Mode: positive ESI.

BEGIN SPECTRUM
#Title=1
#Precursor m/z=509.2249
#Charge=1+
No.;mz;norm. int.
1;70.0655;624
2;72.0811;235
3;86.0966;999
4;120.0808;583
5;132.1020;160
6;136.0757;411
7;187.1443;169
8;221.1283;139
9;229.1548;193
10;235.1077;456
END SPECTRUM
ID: C23H33N4O9+; most likely C23H32N4O9 as [M+H]+. No structure assigned. Likely class: Polypeptides. tR 2.7 min.
Peak assignments: 235.1077: C12H15N2O3+; 229.1548: C11H21N2O3+; 221.1283: C12H17N2O2+; 187.1443: C9H19N2O2+; 136.0757: C8H10NO+; 132.1020: C6H14NO2+; 86.0966: C5H12N+; 72.0811: C4H10N+; 70.0655: C4H8N+

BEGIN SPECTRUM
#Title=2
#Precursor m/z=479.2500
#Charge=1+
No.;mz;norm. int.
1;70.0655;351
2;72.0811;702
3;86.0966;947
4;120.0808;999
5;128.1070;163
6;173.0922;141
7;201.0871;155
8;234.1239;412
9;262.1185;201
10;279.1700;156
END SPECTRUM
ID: C23H35N4O7+; most likely C23H34N4O7 as [M+H]+. No structure assigned. tR 2.5 min.
Peak assignments: 279.1700: C15H23N2O3+; 262.1185: C13H16N3O3+; 234.1239: C12H16N3O2+; 201.0871: C8H13N2O4+; 173.0922: C7H13N2O3+; 128.1070: C7H14NO+; 86.0966: C5H12N+; 72.0811: C4H10N+; 70.0655: C4H8N+

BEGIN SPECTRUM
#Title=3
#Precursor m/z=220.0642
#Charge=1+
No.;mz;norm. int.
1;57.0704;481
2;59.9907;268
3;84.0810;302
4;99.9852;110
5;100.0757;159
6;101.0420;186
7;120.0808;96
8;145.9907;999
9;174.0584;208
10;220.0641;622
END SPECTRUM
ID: C8H14NO4S+; most likely C8H13NO4S as [M+H]+. No structure assigned. tR 2.5 min.
Peak assignments: 220.0641: C8H14NO4S+ (precursor); 174.0584: C7H12NO2S+ (loss of CH2O2); 145.9907: C4H4NO3S+ (loss of C4H10O); 101.0420: C5H9S+; 100.0757: C5H10NO+; 99.9852: C3H2NOS+; 84.0810: C5H10N+; 59.9907: CH2NS+; 57.0704: C4H9+

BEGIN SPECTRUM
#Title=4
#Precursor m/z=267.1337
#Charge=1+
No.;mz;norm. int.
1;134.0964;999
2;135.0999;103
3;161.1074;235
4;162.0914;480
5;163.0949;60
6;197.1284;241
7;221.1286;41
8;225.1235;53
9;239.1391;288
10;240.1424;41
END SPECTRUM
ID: C13H19N2O4+; most likely C13H18N2O4 as [M+H]+. No structure assigned. Likely class: Carboxylic acids and derivatives. tR 2.6 min.
Peak assignments: 239.1391: C12H19N2O3+ (loss of CO); 225.1235: C11H17N2O3+ (loss of C2H2O); 221.1286: C12H17N2O2+ (loss of CH2O2); 197.1284: C10H17N2O2+ (loss of C3H2O2); 162.0914: C10H12NO+; 161.1074: C10H13N2+; 134.0964: C9H12N+
Ranked candidates for C13H18N2O4 [M+H]+: CC(=O)NC(CCCCn1cccc1C=O)C(=O)O (in silico), p=19%; something else, p=81%

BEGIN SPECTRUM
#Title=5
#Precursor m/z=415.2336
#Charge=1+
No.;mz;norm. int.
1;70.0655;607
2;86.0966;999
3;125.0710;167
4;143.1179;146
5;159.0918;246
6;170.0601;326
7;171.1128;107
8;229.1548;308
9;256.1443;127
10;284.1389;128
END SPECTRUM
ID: C22H31N4O4+; most likely C22H30N4O4 as [M+H]+. No structure assigned. tR 2.8 min.
Peak assignments: 284.1389: C16H18N3O2+; 256.1443: C15H18N3O+; 229.1548: C11H21N2O3+; 171.1128: C8H15N2O2+; 170.0601: C11H8NO+; 159.0918: C10H11N2+; 143.1179: C7H15N2O+; 125.0710: C6H9N2O+; 86.0966: C5H12N+; 70.0655: C4H8N+
Ranked candidates for C22H30N4O4 [M+H]+: CCC(C)C(NC(=O)C1CCCN1C(=O)C(N)Cc1c[nH]c2ccccc12)C(=O)O, p=49%; CC(C)CC(NC(=O)C1CCCN1C(=O)C(N)Cc1c[nH]c2ccccc12)C(=O)O, p=5%; something else, p=46%

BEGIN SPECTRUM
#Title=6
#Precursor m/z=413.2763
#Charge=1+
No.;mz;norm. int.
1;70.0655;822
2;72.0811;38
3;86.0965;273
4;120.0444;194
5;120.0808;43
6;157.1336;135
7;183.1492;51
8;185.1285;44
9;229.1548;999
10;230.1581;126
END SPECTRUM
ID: Level 3: related to the [M+H]+ ion of diprotin A, CCC(C)C(N)C(=O)N1CCCC1C(=O)NC(C(=O)O)C(C)CC, with +C3H5NO (+71.0371 Da). Formula C20H36N4O5, [M+H]+. Treat the relationship as a lead only. tR 2.5 min.
Peak assignments: 229.1548: C11H21N2O3+; 183.1492: C10H19N2O+; 157.1336: C8H17N2O+; 86.0965: C5H12N+; 72.0811: C4H10N+; 70.0655: C4H8N+

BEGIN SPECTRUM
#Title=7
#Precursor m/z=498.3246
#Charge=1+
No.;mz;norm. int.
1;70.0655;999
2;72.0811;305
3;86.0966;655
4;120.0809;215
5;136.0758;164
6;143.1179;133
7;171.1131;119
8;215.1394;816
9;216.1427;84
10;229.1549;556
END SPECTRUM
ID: C24H44N5O6+; most likely C24H43N5O6 as [M+H]+. No structure assigned. tR 2.7 min.
Peak assignments: 229.1549: C11H21N2O3+; 215.1394: C10H19N2O3+; 171.1131: C8H15N2O2+; 143.1179: C7H15N2O+; 136.0758: C8H10NO+; 86.0966: C5H12N+; 72.0811: C4H10N+; 70.0655: C4H8N+

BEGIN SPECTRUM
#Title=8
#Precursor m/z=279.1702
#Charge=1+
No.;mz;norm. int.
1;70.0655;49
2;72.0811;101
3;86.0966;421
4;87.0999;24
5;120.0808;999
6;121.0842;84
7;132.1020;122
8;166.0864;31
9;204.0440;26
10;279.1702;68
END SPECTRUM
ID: Putatively H-Phe-Leu-OH (C15H22N2O3, [M+H]+): CC(C)CC(NC(=O)C(N)Cc1ccccc1)C(=O)O Alternative with the same formula: Phenylalanylisoleucine (CCC(C)C(NC(=O)C(N)Cc1ccccc1)C(=O)O). Belongs to Organic acids and derivatives / Carboxylic acids and derivatives. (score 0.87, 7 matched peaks) May be an in-source fragment of scan 2. tR 2.5 min.
Peak assignments: 279.1702: C15H23N2O3+ (precursor); 132.1020: C6H14NO2+; 86.0966: C5H12N+; 72.0811: C4H10N+; 70.0655: C4H8N+

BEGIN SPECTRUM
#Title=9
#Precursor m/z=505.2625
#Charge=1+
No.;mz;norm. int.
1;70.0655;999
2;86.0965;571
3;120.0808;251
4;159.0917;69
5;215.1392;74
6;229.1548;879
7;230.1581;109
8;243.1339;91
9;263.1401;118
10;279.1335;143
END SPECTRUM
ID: C25H37N4O7+; most likely C25H36N4O7 as [M+H]+. No structure assigned. tR 2.5 min.
Peak assignments: 279.1335: C14H19N2O4+; 263.1401: C14H19N2O3+; 243.1339: C11H19N2O4+; 229.1548: C11H21N2O3+; 215.1392: C10H19N2O3+; 159.0917: C10H11N2+; 86.0965: C5H12N+; 70.0655: C4H8N+

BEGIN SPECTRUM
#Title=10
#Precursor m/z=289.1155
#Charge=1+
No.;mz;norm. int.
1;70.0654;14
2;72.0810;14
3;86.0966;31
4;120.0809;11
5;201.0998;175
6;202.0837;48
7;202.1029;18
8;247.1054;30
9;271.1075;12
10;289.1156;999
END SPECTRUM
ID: C13H18N2NaO4+; most likely C13H18N2O4 as [M+Na]+. No structure assigned. tR 2.6 min.
Peak assignments: 289.1156: C13H18N2NaO4+ (precursor); 247.1054: C11H16N2NaO3+ (loss of C2H2O); 202.0837: C10H13NNaO2+ (loss of C3H5NO2); 201.0998: C10H14N2NaO+ (loss of C3H4O3); 86.0966: C5H12N+; 72.0810: C4H10N+; 70.0654: C4H8N+

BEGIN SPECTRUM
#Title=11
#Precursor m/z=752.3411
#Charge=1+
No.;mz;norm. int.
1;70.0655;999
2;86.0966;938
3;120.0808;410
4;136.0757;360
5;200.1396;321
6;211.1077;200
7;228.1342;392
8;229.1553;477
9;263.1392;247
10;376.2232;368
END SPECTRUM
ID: Unassigned. tR 2.6 min.

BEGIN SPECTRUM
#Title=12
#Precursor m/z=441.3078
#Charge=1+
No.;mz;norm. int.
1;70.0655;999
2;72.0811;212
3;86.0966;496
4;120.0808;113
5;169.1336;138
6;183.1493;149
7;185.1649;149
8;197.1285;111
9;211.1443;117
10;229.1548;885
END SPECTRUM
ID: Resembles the [M+H]+ spectrum of diprotin A (CCC(C)C(N)C(=O)N1CCCC1C(=O)NC(C(=O)O)C(C)CC, m/z 342.2387); the precursor differs by +C5H9NO. That gives C22H40N4O5 ([M+H]+). Most simply a valine-size residue added, position undetermined. The link is tentative. tR 2.6 min.
Peak assignments: 229.1548: C11H21N2O3+; 211.1443: C11H19N2O2+; 197.1285: C10H17N2O2+; 185.1649: C10H21N2O+; 183.1493: C10H19N2O+; 169.1336: C9H17N2O+; 86.0966: C5H12N+; 72.0811: C4H10N+; 70.0655: C4H8N+

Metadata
Source: Mus musculus
MS platform: Q Exactive
Strain: C57BL/6N
Material: feces
Method: C18 UHPLC, Q Exactive, positive mode
Dataset: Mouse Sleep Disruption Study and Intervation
